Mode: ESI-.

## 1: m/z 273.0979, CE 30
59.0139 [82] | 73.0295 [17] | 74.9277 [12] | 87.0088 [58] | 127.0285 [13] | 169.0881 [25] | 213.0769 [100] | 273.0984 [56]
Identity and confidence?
Assigned ions: 213.0769 C10H13O5-, 87.0088 C3H3O3-, 73.0295 C3H5O2-, 59.0139 C2H3O2-. Ion formula C12H17O7-; adduct and structure open. Confidence 0.99. Elutes at 4.8 min.

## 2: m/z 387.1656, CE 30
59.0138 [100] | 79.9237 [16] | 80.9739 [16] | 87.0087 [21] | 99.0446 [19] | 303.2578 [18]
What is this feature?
Main product ions: 99.0446 C5H7O2-, 87.0087 C3H3O3-, 59.0138 C2H3O2-. Ion formula C18H27O9-; adduct and structure open. Confidence 0.98. Elutes at 4.9 min.

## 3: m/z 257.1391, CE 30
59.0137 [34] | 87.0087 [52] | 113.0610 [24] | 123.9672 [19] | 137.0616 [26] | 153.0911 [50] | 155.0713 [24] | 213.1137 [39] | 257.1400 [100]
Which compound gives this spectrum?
Peaks explained: 153.0911 C9H13O2-, 87.0087 C3H3O3-. Ion formula C13H21O5-; adduct and structure open. Confidence 0.98. Elutes at 4.9 min.

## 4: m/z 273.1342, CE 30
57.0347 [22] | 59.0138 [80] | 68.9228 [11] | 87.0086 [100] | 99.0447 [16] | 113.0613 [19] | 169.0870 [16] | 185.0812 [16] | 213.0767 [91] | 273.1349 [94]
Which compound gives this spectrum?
Ion formula C13H21O6-; adduct and structure open. Confidence 1.00. Elutes at 4.9 min.

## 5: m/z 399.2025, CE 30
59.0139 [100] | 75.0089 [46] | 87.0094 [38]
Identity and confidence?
Peaks explained: 87.0094 C3H3O3-, 75.0089 C2H3O3-, 59.0139 C2H3O2-. Ion formula C20H31O8-; adduct and structure open. Confidence 0.98. Elutes at 4.9 min.

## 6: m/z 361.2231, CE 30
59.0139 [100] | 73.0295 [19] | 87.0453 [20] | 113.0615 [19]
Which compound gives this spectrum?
Assigned ions: 113.0615 C6H9O2-, 87.0453 C4H7O2-, 73.0295 C3H5O2-, 59.0139 C2H3O2-. Ion formula C18H33O7-; adduct and structure open. Confidence 0.92. Elutes at 4.8 min.

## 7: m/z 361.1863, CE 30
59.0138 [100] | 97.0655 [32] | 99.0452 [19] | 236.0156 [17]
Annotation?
Peaks explained: 97.0655 C6H9O-, 59.0138 C2H3O2-. Ion formula C17H29O8-; adduct and structure open. Confidence 0.99. Elutes at 4.9 min.

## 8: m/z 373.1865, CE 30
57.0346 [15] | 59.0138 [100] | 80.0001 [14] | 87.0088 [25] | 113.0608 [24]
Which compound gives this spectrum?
Peaks explained: 113.0608 C6H9O2-, 87.0088 C3H3O3-, 59.0138 C2H3O2-, 57.0346 C3H5O-. Ion formula C18H29O8-; adduct and structure open. Confidence 0.98. Elutes at 4.9 min.

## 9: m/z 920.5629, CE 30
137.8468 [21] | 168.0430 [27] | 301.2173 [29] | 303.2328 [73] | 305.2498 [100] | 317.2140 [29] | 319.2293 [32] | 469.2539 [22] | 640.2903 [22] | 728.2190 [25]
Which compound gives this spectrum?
Unassigned. Elutes at 4.9 min.

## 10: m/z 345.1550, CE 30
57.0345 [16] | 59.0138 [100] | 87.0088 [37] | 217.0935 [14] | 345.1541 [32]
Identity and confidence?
Fragment formulas: 87.0088 C3H3O3-, 59.0138 C2H3O2-, 57.0345 C3H5O-. Ion formula C16H25O8-; adduct and structure open. Confidence 0.91. Elutes at 4.9 min.

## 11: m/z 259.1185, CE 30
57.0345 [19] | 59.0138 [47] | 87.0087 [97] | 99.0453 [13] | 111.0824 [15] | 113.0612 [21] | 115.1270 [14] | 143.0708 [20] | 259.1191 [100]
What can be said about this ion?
Fragment formulas: 87.0087 C3H3O3-, 59.0138 C2H3O2-. Ion formula C12H19O6-; adduct and structure open. Confidence 1.00. Elutes at 4.9 min.

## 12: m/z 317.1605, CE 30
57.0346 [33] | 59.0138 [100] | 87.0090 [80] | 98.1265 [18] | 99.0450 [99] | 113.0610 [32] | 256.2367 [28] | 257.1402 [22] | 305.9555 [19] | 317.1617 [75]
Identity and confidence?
Peaks explained: 99.0450 C5H7O2-, 59.0138 C2H3O2-. Ion formula C15H25O7-; adduct and structure open. Confidence 0.92. Elutes at 4.9 min.

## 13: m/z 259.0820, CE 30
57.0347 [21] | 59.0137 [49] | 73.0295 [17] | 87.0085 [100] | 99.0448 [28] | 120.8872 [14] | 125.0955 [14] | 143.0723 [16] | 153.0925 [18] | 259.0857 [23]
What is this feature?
Main product ions: 153.0925 C9H13O2-, 99.0448 C5H7O2-, 87.0085 C3H3O3-, 73.0295 C3H5O2-, 59.0137 C2H3O2-, 57.0347 C3H5O-. Ion formula C11H15O7-; adduct and structure open. Confidence 0.99. Elutes at 4.9 min.

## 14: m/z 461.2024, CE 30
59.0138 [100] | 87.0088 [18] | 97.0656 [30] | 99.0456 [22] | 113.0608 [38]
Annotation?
Assigned ions: 113.0608 C6H9O2-, 99.0456 C5H7O2-, 97.0656 C6H9O-, 87.0088 C3H3O3-, 59.0138 C2H3O2-. Ion formula C21H33O11-; adduct and structure open. Confidence 0.99. Elutes at 4.8 min.

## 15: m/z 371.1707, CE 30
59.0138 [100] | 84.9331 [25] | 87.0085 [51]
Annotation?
Fragment formulas: 87.0085 C3H3O3-, 59.0138 C2H3O2-. Ion formula C18H27O8-; adduct and structure open. Confidence 0.91. Elutes at 4.9 min.

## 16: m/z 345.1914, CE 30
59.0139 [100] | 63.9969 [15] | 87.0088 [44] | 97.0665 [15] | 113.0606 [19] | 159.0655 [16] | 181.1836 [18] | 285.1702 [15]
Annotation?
Main product ions: 87.0088 C3H3O3-, 59.0139 C2H3O2-. Ion formula C17H29O7-; adduct and structure open. Confidence 0.97. Elutes at 4.8 min.

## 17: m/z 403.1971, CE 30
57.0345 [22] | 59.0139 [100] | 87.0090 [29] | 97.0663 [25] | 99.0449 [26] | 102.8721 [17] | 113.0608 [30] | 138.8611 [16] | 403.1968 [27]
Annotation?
Peaks explained: 113.0608 C6H9O2-, 87.0090 C3H3O3-, 59.0139 C2H3O2-. Ion formula C19H31O9-; adduct and structure open. Confidence 0.99. Elutes at 4.9 min.

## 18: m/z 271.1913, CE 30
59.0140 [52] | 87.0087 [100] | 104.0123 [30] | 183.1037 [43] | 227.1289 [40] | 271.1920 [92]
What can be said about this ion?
Ion formula C15H27O4-; adduct and structure open. Confidence 0.90. Elutes at 4.8 min.

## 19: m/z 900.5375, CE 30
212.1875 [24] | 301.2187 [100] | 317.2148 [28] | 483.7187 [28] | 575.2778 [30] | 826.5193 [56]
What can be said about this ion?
Unknown. Elutes at 4.8 min.

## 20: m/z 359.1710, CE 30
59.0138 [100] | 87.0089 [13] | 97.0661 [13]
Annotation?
Main product ions: 97.0661 C6H9O-, 87.0089 C3H3O3-, 59.0138 C2H3O2-. Ion formula C17H27O8-; adduct and structure open. Confidence 0.97. Elutes at 4.9 min.

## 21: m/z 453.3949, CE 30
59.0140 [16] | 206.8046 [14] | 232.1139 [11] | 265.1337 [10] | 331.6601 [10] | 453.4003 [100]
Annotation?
No annotation. Elutes at 4.9 min.

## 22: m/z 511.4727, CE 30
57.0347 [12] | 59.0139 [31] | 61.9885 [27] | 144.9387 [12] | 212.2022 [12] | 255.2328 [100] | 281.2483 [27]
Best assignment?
Fragments: 281.2483 C18H33O2-, 255.2328 C16H31O2-, 59.0139 C2H3O2-, 57.0347 C3H5O-. Ion formula C32H63O4-; adduct and structure open. Confidence 0.99. Elutes at 4.9 min.

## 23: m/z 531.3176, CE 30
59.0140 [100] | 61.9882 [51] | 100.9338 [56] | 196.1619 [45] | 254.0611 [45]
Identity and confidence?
No annotation. Elutes at 4.9 min.

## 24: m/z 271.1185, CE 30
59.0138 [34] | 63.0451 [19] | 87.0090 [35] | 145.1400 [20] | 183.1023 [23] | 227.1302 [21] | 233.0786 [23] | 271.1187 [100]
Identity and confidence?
Assigned ions: 183.1023 C10H15O3-, 87.0090 C3H3O3-, 63.0451 C2H7O2-, 59.0138 C2H3O2-. Ion formula C13H19O6-; adduct and structure open. Confidence 0.99. Elutes at 4.8 min.

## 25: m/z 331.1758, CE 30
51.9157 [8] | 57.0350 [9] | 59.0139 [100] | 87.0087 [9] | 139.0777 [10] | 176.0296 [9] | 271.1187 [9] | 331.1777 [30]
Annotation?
Assigned ions: 271.1187 C13H19O6-, 87.0087 C3H3O3-, 59.0139 C2H3O2-, 57.0350 C3H5O-. Ion formula C16H27O7-; adduct and structure open. Confidence 0.98. Elutes at 4.9 min.

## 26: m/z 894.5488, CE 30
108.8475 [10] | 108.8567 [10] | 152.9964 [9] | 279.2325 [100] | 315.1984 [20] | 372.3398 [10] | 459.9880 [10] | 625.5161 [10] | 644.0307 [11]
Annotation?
Unknown. Elutes at 4.8 min.

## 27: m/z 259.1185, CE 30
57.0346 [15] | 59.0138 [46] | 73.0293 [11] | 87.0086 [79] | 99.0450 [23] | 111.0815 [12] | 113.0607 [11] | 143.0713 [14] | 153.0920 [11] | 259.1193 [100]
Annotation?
Fragment formulas: 143.0713 C7H11O3-, 111.0815 C7H11O-, 99.0450 C5H7O2-, 87.0086 C3H3O3-, 59.0138 C2H3O2-, 57.0346 C3H5O-. Ion formula C12H19O6-; adduct and structure open. Confidence 1.00. Elutes at 4.8 min.

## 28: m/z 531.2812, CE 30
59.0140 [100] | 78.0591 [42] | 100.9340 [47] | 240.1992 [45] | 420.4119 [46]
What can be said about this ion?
No confident match or formula. Elutes at 4.9 min.

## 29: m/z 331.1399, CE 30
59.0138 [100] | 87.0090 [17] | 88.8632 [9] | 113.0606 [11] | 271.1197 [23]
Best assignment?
Ion formula C15H23O8-; adduct and structure open. Confidence 0.99. Elutes at 4.9 min.

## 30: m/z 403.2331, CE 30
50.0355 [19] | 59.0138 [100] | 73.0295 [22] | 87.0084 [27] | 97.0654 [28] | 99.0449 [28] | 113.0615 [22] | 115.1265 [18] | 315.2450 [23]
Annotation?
Fragments: 113.0615 C6H9O2-, 99.0449 C5H7O2-, 97.0654 C6H9O-, 87.0084 C3H3O3-, 73.0295 C3H5O2-, 59.0138 C2H3O2-. Ion formula C20H35O8-; adduct and structure open. Confidence 0.98. Elutes at 4.9 min.

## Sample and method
Acquired on: Thermo Orbitrap ID-X Tribrid
Method: negative mode lipidomics, C18
Run type: pooled QC
Sample: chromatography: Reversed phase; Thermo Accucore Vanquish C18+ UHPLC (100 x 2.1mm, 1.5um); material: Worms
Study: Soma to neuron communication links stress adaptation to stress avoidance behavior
